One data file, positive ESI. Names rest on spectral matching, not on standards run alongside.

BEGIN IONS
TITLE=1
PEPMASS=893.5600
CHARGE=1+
893.5602 100 C47H82NaO14+ precursor
876.5521 2
875.5511 8 C47H80NaO13+ (H2O lost)
862.5368 7
861.5336 27 C46H78NaO13+ (CH4O lost)
844.5253 1
843.5245 5
817.5530 1
785.5204 1
768.5135 1
767.5082 5
765.4790 2
660.4171 1
659.4134 6 C36H60NaO9+
137.0575 1 C6H10NaO2+
123.0805 2 C8H11O+
123.0418 3 C5H8NaO2+
109.1012 1
END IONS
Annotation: C47H82NaO14+; most likely C47H82O14 as [M+Na]+. No structure assigned. It comes off at 493 s.

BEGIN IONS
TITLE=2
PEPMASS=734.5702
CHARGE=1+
594.5547 4
593.5504 19 C38H73O4+
580.5387 21
579.5352 100 C37H71O4+
123.1169 4 C9H15+
111.1169 3
109.1013 7 C8H13+
END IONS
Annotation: Composition C40H81NO8P+; not identified further. It comes off at 495 s.

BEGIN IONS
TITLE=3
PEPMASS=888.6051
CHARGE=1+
675.4468 37
657.4364 43
639.4270 20
491.3369 50 C29H47O6+
473.3268 100 C29H45O5+
455.3162 53 C29H43O4+
437.3063 19 C29H41O3+
323.2222 19 C19H31O4+
305.2115 34 C19H29O3+
295.1911 22 C17H27O4+
293.2110 35 C18H29O3+
277.1800 17 C17H25O3+
167.1068 34 C10H15O2+
149.0963 64 C10H13O+
137.0962 31 C9H13O+
129.0911 38 C7H13O2+
125.0963 60 C8H13O+
107.0857 30 C8H11+
END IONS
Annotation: C47H86NO14+; most likely C47H82O14 as [M+NH4]+. No structure assigned. It comes off at 496 s.

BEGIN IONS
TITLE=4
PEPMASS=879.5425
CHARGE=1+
879.5440 100 C46H80NaO14+ precursor
862.5374 3
861.5331 12 C46H78NaO13+ (H2O lost)
848.5218 15
847.5180 68 C45H76NaO13+ (CH4O lost)
816.4949 2
815.4924 11
641.4034 2
END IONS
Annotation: C46H80NaO14+; most likely C46H80O14 as [M+Na]+. No structure assigned. It comes off at 498 s.

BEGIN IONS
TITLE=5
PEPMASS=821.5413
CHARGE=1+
657.4377 23 C39H61O8+
473.3270 41 C29H45O5+
455.3155 28 C29H43O4+
305.2115 26 C19H29O3+
293.2114 22 C18H29O3+
277.1802 16 C17H25O3+
245.1538 22 C16H21O2+
217.1587 22 C15H21O+
193.1224 15 C12H17O2+
167.1068 41 C10H15O2+
161.1326 16 C12H17+
149.0963 100 C10H13O+
137.0963 37 C9H13O+
129.0911 29 C7H13O2+
125.0962 81 C8H13O+
111.0806 17 C7H11O+
109.1013 15 C8H13+
107.0857 45 C8H11+
END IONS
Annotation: Composition C46H77O12+; not identified further. It comes off at 500 s.

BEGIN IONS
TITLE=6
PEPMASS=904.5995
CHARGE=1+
675.4473 39
657.4365 40
639.4263 23
617.4056 17
491.3371 57 C29H47O6+
473.3267 100 C29H45O5+
455.3159 56 C29H43O4+
323.2219 19 C19H31O4+
305.2113 31 C19H29O3+
295.1906 30 C17H27O4+
293.2114 25 C18H29O3+
167.1068 29 C10H15O2+
149.0963 55 C10H13O+
145.0861 19 C7H13O3+
137.0962 25 C9H13O+
127.0755 41 C7H11O2+
125.0962 59 C8H13O+
107.0856 21 C8H11+
END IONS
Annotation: C47H86NO15+; most likely C47H82O15 as [M+NH4]+. No structure assigned. It comes off at 502 s.

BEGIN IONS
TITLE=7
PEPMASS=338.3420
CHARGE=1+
338.3420 100 C22H44NO+ precursor
321.3150 58 C22H41O+ (NH3 lost)
303.3050 64 C22H39+ (H2O + NH3 lost)
297.1310 20
209.0787 47
163.1483 20 C12H19+
149.1327 47 C11H17+
142.1227 19 C8H16NO+
135.1169 44 C10H15+
128.1071 20 C7H14NO+
125.0964 21 C8H13O+
123.1170 30 C9H15+
121.1013 42 C9H13+
114.0915 31 C6H12NO+
111.1170 34 C8H15+
111.0805 21
109.1013 40 C8H13+
100.0757 18 C5H10NO+
END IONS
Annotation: [M+H]+ of C22H43NO. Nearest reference: FA 22:1 amide; the fit is partial. Double-bond position and branching are not determined. It comes off at 503 s.

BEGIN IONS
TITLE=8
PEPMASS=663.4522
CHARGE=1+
607.3921 11 C38H56O4P+ (C4H8 lost)
552.3323 13
551.3290 55 C34H48O4P+
496.2702 14
495.2664 100 C30H40O4P+
439.2034 13 C26H32O4P+
123.0804 5
123.0416 5
END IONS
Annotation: [M+H]+ of C42H63O4P. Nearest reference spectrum Tris(2,4-di-tert-butylphenyl)phosphate, CC(C)(C)c1ccc(OP(=O)(Oc2ccc(C(C)(C)C)cc2C(C)(C)C)Oc2ccc(C(C)(C)C)cc2C(C)(C)C)c(C(C)(C)C)c1; the fit is partial, so an isomer is as likely. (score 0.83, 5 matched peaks). It comes off at 503 s.

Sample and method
Sample origin: Streptomyces sp.
MS platform: Q Exactive
Time: 14 days
Extract: methanol
Method: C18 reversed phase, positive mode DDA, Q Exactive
Material: culture extract
Medium: ISP-2 agar
Data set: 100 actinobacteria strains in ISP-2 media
